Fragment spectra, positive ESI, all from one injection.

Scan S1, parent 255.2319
81.0705[80] [C6H9+ (loss of C10H22O2)],83.0862[99] [C6H11+ (loss of C10H20O2)],85.1018[40] [C6H13+ (loss of C10H18O2)],93.0704[49] [C7H9+ (loss of C9H22O2)],95.0861[68] [C7H11+ (loss of C9H20O2)],97.0653[41] [C6H9O+ (loss of C10H22O)],97.1017[81] [C7H13+ (loss of C9H18O2)],107.0860[54] [C8H11+ (loss of C8H20O2)],109.1016[45] [C8H13+ (loss of C8H18O2)],111.0809[32] [C7H11O+ (loss of C9H20O)],111.1172[22] [C8H15+ (loss of C8H16O2)],121.1015[71],123.1171[31] [C9H15+ (loss of C7H16O2)],125.0963[32] [C8H13O+ (loss of C8H18O)],135.1170[83] [C10H15+ (loss of C6H16O2)],139.1119[37] [C9H15O+ (loss of C7H16O)],149.1326[73],153.1275[29] [C10H17O+ (loss of C6H14O)],163.1482[52],167.1431[22] [C11H19O+ (loss of C5H12O)],219.2108[100] [C16H27+ (loss of 2 H2O)],237.2213[51] [C16H29O+ (loss of H2O)]
Assignment: The ion is C16H31O2+. Likely class: Fatty Acyls. It comes off at 561 s.

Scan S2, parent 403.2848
107.0860[13] [C8H11+],119.0858[12] [C9H11+],121.1014[12],133.1013[13] [C10H13+],145.1013[28] [C11H13+],147.1169[56] [C11H15+],157.1013[12] [C12H13+],159.1170[18] [C12H15+],161.1326[24] [C12H17+],185.1326[12] [C14H17+],197.1327[17] [C15H17+],199.1482[16] [C15H19+],211.1482[12] [C16H19+ (loss of C9H20O4)],213.1639[19] [C16H21+ (loss of C9H18O4)],243.1380[47] [C16H19O2+ (loss of C9H20O2)],245.1537[13] [C16H21O2+ (loss of C9H18O2)],307.2419[35] [C23H31+ (loss of C2H8O4)],335.2370[51] [C24H31O+ (loss of CH8O3)],339.2683[28] [C24H35O+ (loss of CH2O2 + H2O)],353.2476[100] [C24H33O2+ (loss of CH6O2)],385.2738[28] [C25H37O3+ (loss of H2O)],403.2848[54] [precursor]
Assignment: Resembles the [M+H-H2O]+ spectrum of 3-alpha-7-beta-12-keto (CC(CCC(=O)O)C1CCC2C3C(O)CC4CC(O)CCC4(C)C3CC(=O)C12C, m/z 389.2686); the precursor differs by +CH2. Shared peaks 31, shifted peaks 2. Ion formula C25H39O4+. Suggests one more CH2 (methylated form or homolog). The link is tentative. It comes off at 562 s.

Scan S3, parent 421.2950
81.0705[6] [C6H9+],95.0861[6] [C7H11+],107.0860[7] [C8H11+],121.1016[6],145.1013[14] [C11H13+],147.1170[34] [C11H15+],157.1014[7] [C12H13+],159.1169[8] [C12H15+],161.1327[12] [C12H17+],185.1327[6] [C14H17+],197.1326[8] [C15H17+],199.1483[9] [C15H19+],213.1638[10] [C16H21+],243.1381[25],245.1536[6] [C16H21O2+ (loss of C9H20O3)],307.2421[18] [C23H31+ (loss of C2H10O5)],335.2371[25] [C24H31O+ (loss of CH10O4)],339.2685[23] [C24H35O+ (loss of CH6O4)],353.2477[69] [C24H33O2+ (loss of CH8O3)],371.2585[7] [C24H35O3+ (loss of CH6O2)],385.2740[32] [C25H37O3+ (loss of 2 H2O)],403.2847[100] [C25H39O4+ (loss of H2O)]
Assignment: Ion C25H41O5+, likely [M+H]+ of C25H40O5; structure open. It comes off at 562 s.
Possible structures for C25H40O5 [M+H]+ (probability): COC(=O)CCC(C)C1CCC2C3C(O)CC4CC(O)CCC4(C)C3CC(=O)C12C, p=0.09 | COC(=O)CCC(C)C1CCC2C3CCC4CC(O)CCC4(C)C3C(O)C(=O)C12C, p=0.09 | not listed, p=0.82

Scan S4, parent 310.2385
79.0549[22] [C6H7+],80.0502[10] [C5H6N+],81.0706[57] [C6H9+],82.0658[20] [C5H8N+],83.0862[31] [C6H11+],91.0548[10] [C7H7+],93.0704[10] [C7H9+],94.0657[21] [C6H8N+],95.0861[15] [C7H11+],97.1017[59] [C7H13+],105.0704[16] [C8H9+],107.0860[20] [C8H11+],108.0813[8] [C7H10N+],125.0964[49] [C8H13O+ (loss of C10H19NO2)],140.1435[21] [C9H18N+ (loss of C9H14O3)],150.1279[100] [C10H16N+ (loss of C8H16O3)],222.1489[9] [C13H20NO2+ (loss of C5H12O)],250.2531[13],280.3001[19],292.2274[72] [C18H30NO2+ (loss of H2O)],292.2989[17],310.2383[16] [precursor]
Assignment: The ion is C18H32NO3+. It comes off at 563 s.

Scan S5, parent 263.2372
79.0549[6] [C6H7+ (loss of C12H24O)],81.0706[46] [C6H9+ (loss of C12H22O)],83.0862[8] [C6H11+ (loss of C12H20O)],93.0705[12] [C7H9+ (loss of C11H22O)],95.0861[50] [C7H11+ (loss of C11H20O)],97.1017[7] [C7H13+ (loss of C11H18O)],105.0704[6] [C8H9+ (loss of C10H22O)],107.0860[11] [C8H11+ (loss of C10H20O)],109.1017[34] [C8H13+ (loss of C10H18O)],119.0859[8] [C9H11+ (loss of C9H20O)],121.1016[20],123.1172[16] [C9H15+ (loss of C9H16O)],133.1014[12] [C10H13+ (loss of C8H18O)],135.1171[16] [C10H15+ (loss of C8H16O)],137.1327[6] [C10H17+ (loss of C8H14O)],147.1170[10] [C11H15+ (loss of C7H16O)],149.1327[18] [C11H17+ (loss of C7H14O)],161.1326[10] [C12H17+ (loss of C6H14O)],163.1483[12] [C12H19+ (loss of C6H12O)],175.1483[8] [C13H19+ (loss of C5H12O)],245.2266[41] [C18H29+ (loss of H2O)],263.2372[100] [precursor]
Assignment: The ion is C18H31O+. Likely class: Fatty Acyls. It comes off at 565 s.

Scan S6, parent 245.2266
79.0550[6] [C6H7+ (loss of C12H22)],81.0706[16] [C6H9+ (loss of C12H20)],91.0549[10] [C7H7+ (loss of C11H22)],93.0705[13] [C7H9+ (loss of C11H20)],95.0861[18] [C7H11+ (loss of C11H18)],105.0704[12] [C8H9+ (loss of C10H20)],107.0861[13] [C8H11+ (loss of C10H18)],109.1017[11] [C8H13+ (loss of C10H16)],119.0860[16] [C9H11+ (loss of C9H18)],121.1016[21],123.1173[6] [C9H15+ (loss of C9H14)],133.1015[23] [C10H13+ (loss of C8H16)],135.1171[17] [C10H15+ (loss of C8H14)],137.1328[4] [C10H17+ (loss of C8H12)],147.1170[20] [C11H15+ (loss of C7H14)],149.1328[16] [C11H17+ (loss of C7H12)],161.1327[22] [C12H17+ (loss of C6H12)],163.1484[14] [C12H19+ (loss of C6H10)],175.1484[17] [C13H19+ (loss of C5H10)],189.1641[11] [C14H21+ (loss of C4H8)],203.1801[4] [C15H23+ (loss of C3H6)],245.2267[100] [precursor]
Assignment: The ion is C18H29+. It comes off at 565 s.

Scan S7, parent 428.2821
75.0270[24],81.0706[5] [C6H9+],95.0861[5] [C7H11+],102.0555[6] [C4H8NO2+],149.0269[19] [C5H9O3S+],166.0534[100] [C5H12NO3S+],318.2793[12] [C21H36NO+ (loss of C2H6O3S)],364.2849[100] [C22H38NO3+ (loss of CH4OS)],428.2817[5] [precursor]
Assignment: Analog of FA 18:2 amide of methionine; mass difference +15.9949, +O. 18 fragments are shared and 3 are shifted. So [M+H]+ of C23H41NO4S. Treat the relationship as a lead only. It comes off at 565 s.

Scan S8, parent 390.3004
81.0706[9] [C6H9+],93.0705[6] [C7H9+],95.0861[10] [C7H11+],105.0704[4] [C8H9+],107.0861[7] [C8H11+],109.1017[7] [C8H13+],119.0859[5] [C9H11+],121.1015[9],128.0182[5],133.1013[5] [C10H13+],135.1171[13] [C10H15+],147.1170[8] [C11H15+],149.1325[6] [C11H17+],159.1171[6] [C12H15+],161.1326[10] [C12H17+],195.1382[4] [C12H19O2+ (loss of C12H21NO)],292.2637[12] [C19H34NO+ (loss of C5H6O2)],336.2692[17] [C24H34N+ (loss of 3 H2O)],354.2799[22] [C24H36NO+ (loss of 2 H2O)],357.2793[7],372.2938[6],390.3008[100] [precursor]
Assignment: The ion is C24H40NO3+. Likely class: Steroids and steroid derivatives. It comes off at 566 s.

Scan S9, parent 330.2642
76.0400[100] [C2H6NO2+],81.0705[11] [C6H9+],83.0862[13] [C6H11+],93.0704[6] [C7H9+],95.0861[8] [C7H11+],97.1017[13] [C7H13+],107.0860[6] [C8H11+],109.1016[5] [C8H13+],111.1172[5] [C8H15+],121.1015[17],123.1171[5] [C9H15+],135.1170[13] [C10H15+ (loss of C8H21NO4)],149.1326[5] [C11H17+ (loss of C7H19NO4)],219.2108[12] [C16H27+ (loss of C2H9NO4)],237.2213[10] [C16H29O+ (loss of C2H7NO3)],312.2534[31] [C18H34NO3+ (loss of H2O)]
Assignment: [M+H]+ of 3-hydroxyhexadecanoyl glycine (C18H35NO4); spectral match. CCCCCCCCCCCCCC(O)CC(=O)NCC(=O)O Chain, branch and double-bond positions are not determined. It comes off at 566 s.

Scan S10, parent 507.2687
81.0706[9] [C6H9+],83.0862[5] [C6H11+],85.1018[5] [C6H13+],93.0704[4] [C7H9+],95.0861[12] [C7H11+],97.1018[4] [C7H13+],107.0861[3] [C8H11+],109.1016[7] [C8H13+],119.0859[4] [C9H11+],121.1016[4],133.1015[4] [C10H13+],176.9926[42] [C3H7NaO5P+],195.0032[85] [C3H9NaO6P+],269.0401[7],313.2740[54] [C19H37O3+ (loss of C3H8NaO6P)],353.2675[4] [C19H38NaO4+ (loss of C3H7O5P)],415.2225[15] [C19H37NaO6P+ (loss of C3H8O3)],419.3117[6],433.2330[4] [C19H39NaO7P+ (loss of C3H6O2)],489.2581[9] [C22H43NaO8P+ (loss of H2O)],507.2683[100] [precursor]
Assignment: [M+Na]+ of LPG 16:0, C22H45O9P. It comes off at 566 s.

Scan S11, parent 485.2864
81.0705[4],85.1018[5],95.0861[7],98.9847[6],155.0105[12] [C3H8O5P+],313.2739[100] [C19H37O3+ (loss of C3H9O6P)],449.2663[6] [C22H42O7P+ (loss of 2 H2O)]
Assignment: C22H45O9P, [M+H]+: LPG 16:0 or an isomer (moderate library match). Branching and the place of the chain on the backbone are not determined. It comes off at 567 s.

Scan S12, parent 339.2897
75.0448[5] [C3H7O2+],79.0549[10] [C6H7+],81.0706[56] [C6H9+],83.0862[39] [C6H11+],85.1019[5] [C6H13+],93.0705[18] [C7H9+],95.0861[70] [C7H11+],97.1018[27] [C7H13+],107.0860[17] [C8H11+],109.1017[40] [C8H13+],111.1173[11] [C8H15+],121.1016[33],123.1171[18] [C9H15+],135.1171[28] [C10H15+],137.1327[8] [C10H17+],149.1327[15] [C11H17+ (loss of C10H22O3)],151.1483[8] [C11H19+ (loss of C10H20O3)],163.1483[9] [C12H19+ (loss of C9H20O3)],165.1639[6] [C12H21+ (loss of C9H18O3)],247.2422[15] [C18H31+ (loss of C3H8O3)],265.2528[10] [C18H33O+ (loss of C3H6O2)],339.2897[100] [precursor]
Assignment: The ion is C21H39O3+. It comes off at 568 s.

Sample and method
Source: Mus musculus
Instrument: Q Exactive
Study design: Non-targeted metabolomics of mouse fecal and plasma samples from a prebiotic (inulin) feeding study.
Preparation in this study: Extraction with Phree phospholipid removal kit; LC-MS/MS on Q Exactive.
Material: feces
Extract: Phree phospholipid removal kit
Treatment: inulin prebiotic
Data set: Plasma and Fecal Samples
Keywords: metabolomics, plasma
